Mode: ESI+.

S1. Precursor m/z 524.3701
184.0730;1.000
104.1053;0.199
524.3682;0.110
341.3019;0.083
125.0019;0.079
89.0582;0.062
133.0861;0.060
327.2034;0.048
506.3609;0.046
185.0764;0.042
LPC 18:0, C26H54NO7P, [M+H]+; lysophosphatidylcholine by its class-specific fragments. Elutes at 290 s.
Assigned peaks: 184.0730 C5H15NO4P+; 341.3019 C21H41O3+; 506.3609 C26H53NO6P+; 524.3682 precursor

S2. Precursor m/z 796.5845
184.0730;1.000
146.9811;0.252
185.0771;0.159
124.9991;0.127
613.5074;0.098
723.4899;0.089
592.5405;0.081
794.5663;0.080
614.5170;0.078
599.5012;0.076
Ion C45H83NO8P+, likely [M+H]+ of C45H82NO8P; structure open. Class: Glycerophospholipids. Elutes at 351 s.
Assigned peaks: 124.9991 C2H6O4P+; 184.0730 C5H15NO4P+; 599.5012 C39H67O4+; 723.4899 C41H72O8P+

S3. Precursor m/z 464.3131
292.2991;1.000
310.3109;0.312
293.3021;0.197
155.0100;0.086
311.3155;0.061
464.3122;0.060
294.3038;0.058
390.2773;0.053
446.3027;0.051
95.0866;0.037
Ion C23H47NO6P+, likely [M+H]+ of C23H46NO6P; structure open. Elutes at 234 s.
Assigned peaks: 155.0100 C3H8O5P+; 292.2991 C20H38N+; 310.3109 C20H40NO+; 390.2773 C20H41NO4P+; 446.3027 C23H45NO5P+; 464.3122 precursor
Structure candidates for C23H46NO6P [M+H]+, most likely first: CCCCCC=CCC=CCCCCCCCCNCCOP(=O)(O)OCC(O)CO (in silico), p=14%; not listed, p=86%

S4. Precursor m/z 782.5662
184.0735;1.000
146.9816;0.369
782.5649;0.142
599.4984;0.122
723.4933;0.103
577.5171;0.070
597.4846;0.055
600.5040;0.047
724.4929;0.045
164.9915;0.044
Composition C42H82NNaO8P+; not identified further. Elutes at 392 s.
Assigned peaks: 146.9816 C2H5NaO4P+; 164.9915 C2H7NaO5P+; 723.4933 C39H73NaO8P+; 782.5649 precursor

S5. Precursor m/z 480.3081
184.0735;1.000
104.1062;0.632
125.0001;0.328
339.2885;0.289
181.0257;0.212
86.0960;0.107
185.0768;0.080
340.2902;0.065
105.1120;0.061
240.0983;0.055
Composition C23H47NO7P+; not identified further. Class: Glycerophospholipids. Elutes at 227 s.
Assigned peaks: 86.0960 C5H12N+; 104.1062 C5H14NO+; 125.0001 C2H6O4P+; 181.0257 C5H10O5P+; 184.0735 C5H15NO4P+; 240.0983 C8H19NO5P+; 339.2885 C21H39O3+

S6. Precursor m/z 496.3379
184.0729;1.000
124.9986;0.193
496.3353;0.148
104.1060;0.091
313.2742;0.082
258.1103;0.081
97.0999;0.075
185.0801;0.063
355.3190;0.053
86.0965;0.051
Composition C24H51NO7P+; not identified further. Class: Glycerophospholipids. Elutes at 275 s.
Assigned peaks: 86.0965 C5H12N+; 97.0999 C7H13+; 104.1060 C5H14NO+; 124.9986 C2H6O4P+; 184.0729 C5H15NO4P+; 185.0801 C9H13O4+; 355.3190 C22H43O3+; 496.3353 precursor

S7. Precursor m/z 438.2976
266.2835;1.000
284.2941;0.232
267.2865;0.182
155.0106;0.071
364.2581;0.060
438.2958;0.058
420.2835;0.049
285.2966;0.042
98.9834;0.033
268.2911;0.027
C21H44NO6P, [M+H]+: LPE O-16:1 or an isomer (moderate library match). (ether lysophosphatidylethanolamine). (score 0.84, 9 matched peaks). Elutes at 227 s.
Assigned peaks: 98.9834 H4O4P+; 155.0106 C3H8O5P+; 266.2835 C18H36N+; 284.2941 C18H38NO+; 364.2581 C18H39NO4P+; 420.2835 C21H43NO5P+; 438.2958 precursor

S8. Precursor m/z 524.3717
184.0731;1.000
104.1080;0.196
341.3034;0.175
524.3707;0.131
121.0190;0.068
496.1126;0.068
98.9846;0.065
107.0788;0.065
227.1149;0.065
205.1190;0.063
Fragments are those of a lysophosphatidylcholine. Mass fits LPC 18:0, C26H54NO7P, as [M+H]+. The spectrum gives chain length, not branching or attachment site. Elutes at 322 s.
Assigned peaks: 98.9846 H4O4P+; 184.0731 C5H15NO4P+; 341.3034 C21H41O3+; 524.3707 precursor

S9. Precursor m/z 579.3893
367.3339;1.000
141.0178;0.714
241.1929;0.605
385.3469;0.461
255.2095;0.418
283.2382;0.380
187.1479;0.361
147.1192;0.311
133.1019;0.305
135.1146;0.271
Composition C33H55O8+; not identified further. Class: Steroids and steroid derivatives. Elutes at 236 s.
Assigned peaks: 141.0178 C6H5O4+; 187.1479 C14H19+; 241.1929 C18H25+; 255.2095 C19H27+; 367.3339 C27H43+; 385.3469 C27H45O+

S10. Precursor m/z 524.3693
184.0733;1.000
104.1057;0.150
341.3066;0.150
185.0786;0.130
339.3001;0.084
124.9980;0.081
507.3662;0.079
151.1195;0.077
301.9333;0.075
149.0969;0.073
Level 3: LPC 18:0 | C26H54NO7P | [M+H]+. The spectrum gives chain length, not branching or attachment site. Elutes at 317 s.
Assigned peaks: 104.1057 C5H14NO+; 184.0733 C5H15NO4P+; 341.3066 C24H39N+•

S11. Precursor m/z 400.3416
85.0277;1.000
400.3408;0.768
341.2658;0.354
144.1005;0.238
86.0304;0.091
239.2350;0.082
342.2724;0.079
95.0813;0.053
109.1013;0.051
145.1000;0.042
[M+H]+ of CAR 16:0, C23H45NO4 (rule-based lipid annotation). Elutes at 247 s.
Assigned peaks: 85.0277 C4H5O2+; 109.1013 C8H13+; 144.1005 C7H14NO2+; 145.1000 C11H13+; 239.2350 C16H31O+; 341.2658 C20H37O4+; 400.3408 precursor

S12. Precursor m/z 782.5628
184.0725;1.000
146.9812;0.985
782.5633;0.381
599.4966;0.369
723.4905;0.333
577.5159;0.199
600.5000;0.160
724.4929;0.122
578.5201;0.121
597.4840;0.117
Composition C42H82NNaO8P+; not identified further. Class: Glycerophospholipids. Elutes at 481 s.
Assigned peaks: 146.9812 C2H5NaO4P+; 599.4966 C37H68NaO4+; 723.4905 C39H73NaO8P+; 782.5633 precursor

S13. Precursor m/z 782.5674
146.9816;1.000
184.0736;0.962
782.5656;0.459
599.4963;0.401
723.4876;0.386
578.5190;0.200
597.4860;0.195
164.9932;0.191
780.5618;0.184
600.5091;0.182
Composition C42H82NNaO8P+; not identified further. Class: Glycerophospholipids. Elutes at 456 s.
Assigned peaks: 146.9816 C2H5NaO4P+; 723.4876 C39H73NaO8P+

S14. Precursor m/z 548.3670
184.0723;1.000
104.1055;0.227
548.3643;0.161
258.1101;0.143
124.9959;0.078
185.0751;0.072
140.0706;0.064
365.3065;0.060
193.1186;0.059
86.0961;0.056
LPC 20:2, C28H54NO7P, [M+H]+; lysophosphatidylcholine by its class-specific fragments. Elutes at 241 s.
Assigned peaks: 86.0961 C5H12N+; 140.0706 C7H10NO2+; 184.0723 C5H15NO4P+; 548.3643 precursor

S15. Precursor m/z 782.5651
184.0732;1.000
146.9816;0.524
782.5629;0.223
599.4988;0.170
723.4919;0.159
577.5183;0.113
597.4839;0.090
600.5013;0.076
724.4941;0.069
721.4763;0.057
Composition C42H82NNaO8P+; not identified further. Class: Glycerophospholipids. Elutes at 424 s.
Assigned peaks: 146.9816 C2H5NaO4P+; 577.5183 C37H69O4+; 723.4919 C39H73NaO8P+; 782.5629 precursor

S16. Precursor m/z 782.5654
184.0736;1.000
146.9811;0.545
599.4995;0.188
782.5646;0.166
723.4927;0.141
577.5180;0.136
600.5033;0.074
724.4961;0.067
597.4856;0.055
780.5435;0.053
Composition C42H82NNaO8P+; not identified further. Class: Glycerophospholipids. Elutes at 422 s.
Assigned peaks: 146.9811 C2H5NaO4P+; 577.5180 C37H69O4+; 723.4927 C39H73NaO8P+; 782.5646 precursor

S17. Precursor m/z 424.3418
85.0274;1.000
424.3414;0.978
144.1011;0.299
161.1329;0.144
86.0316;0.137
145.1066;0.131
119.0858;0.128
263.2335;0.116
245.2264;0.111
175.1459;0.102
Composition C25H46NO4+; not identified further. Class: Fatty Acyls. Elutes at 230 s.
Assigned peaks: 85.0274 C4H5O2+; 119.0858 C9H11+; 144.1011 C7H14NO2+; 245.2264 C18H29+; 424.3414 precursor

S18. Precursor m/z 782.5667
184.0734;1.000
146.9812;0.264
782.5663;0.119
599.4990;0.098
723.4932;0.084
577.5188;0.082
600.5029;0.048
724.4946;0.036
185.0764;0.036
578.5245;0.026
Composition C42H82NNaO8P+; not identified further. Class: Glycerophospholipids. Elutes at 360 s.
Assigned peaks: 146.9812 C2H5NaO4P+; 577.5188 C37H69O4+; 723.4932 C39H73NaO8P+; 782.5663 precursor

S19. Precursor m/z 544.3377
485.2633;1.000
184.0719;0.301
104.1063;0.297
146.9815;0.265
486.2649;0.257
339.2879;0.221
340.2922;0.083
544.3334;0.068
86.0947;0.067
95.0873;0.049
Ion C26H52NNaO7P+, likely [M+Na]+ of C26H52NO7P; structure open. Class: Glycerophospholipids. Elutes at 233 s.
Assigned peaks: 104.1063 C5H14NO+; 146.9815 C2H5NaO4P+; 339.2879 C21H39O3+; 485.2633 C23H43NaO7P+; 544.3334 precursor

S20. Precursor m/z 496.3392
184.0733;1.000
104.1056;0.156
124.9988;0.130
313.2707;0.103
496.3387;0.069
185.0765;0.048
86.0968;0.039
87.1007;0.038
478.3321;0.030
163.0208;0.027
Level 3: LPC 16:0 | C24H50NO7P | [M+H]+. Elutes at 243 s.
Assigned peaks: 104.1056 C5H14NO+; 124.9988 C2H6O4P+; 184.0733 C5H15NO4P+; 313.2707 C19H37O3+; 496.3387 precursor

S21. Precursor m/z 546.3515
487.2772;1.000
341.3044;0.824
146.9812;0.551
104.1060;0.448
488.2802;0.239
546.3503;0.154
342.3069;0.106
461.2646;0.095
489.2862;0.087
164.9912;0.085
Level 3: C26H54NO7P | [M+Na]+ | LPC 18:0 or isomer. The spectrum gives chain length, not branching or attachment site. Class: lysophosphatidylcholine. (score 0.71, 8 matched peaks). Elutes at 252 s.
Assigned peaks: 104.1060 C5H14NO+; 146.9812 C2H5NaO4P+; 341.3044 C21H41O3+; 487.2772 C23H45NaO7P+; 546.3503 precursor

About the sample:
Source: Mus musculus
Acquired on: impact
Genotype: ApoE knockout
Material: feces
Data set: ApoE-Knockout Mice Hypoxia Antibiotics
Repository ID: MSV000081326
